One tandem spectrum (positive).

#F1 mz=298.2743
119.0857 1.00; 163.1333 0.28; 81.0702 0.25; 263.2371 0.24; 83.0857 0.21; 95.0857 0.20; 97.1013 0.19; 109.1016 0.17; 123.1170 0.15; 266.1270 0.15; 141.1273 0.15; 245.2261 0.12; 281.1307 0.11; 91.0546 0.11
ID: The ion is C18H36NO2+. Confidence 1.00. It comes off at 633 s.
Peak assignments: 81.0702: C6H9+; 83.0857: C6H11+; 91.0546: C7H7+; 95.0857: C7H11+; 97.1013: C7H13+; 109.1016: C8H13+; 119.0857: C9H11+; 123.1170: C9H15+; 141.1273: C9H17O+; 245.2261: C18H29+; 263.2371: C18H31O+

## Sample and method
Source given for the study: environmental samples
Instrument: Q Exactive
Run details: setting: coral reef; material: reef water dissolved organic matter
Data set: Moorea2021 Diel PearlJam Recharge
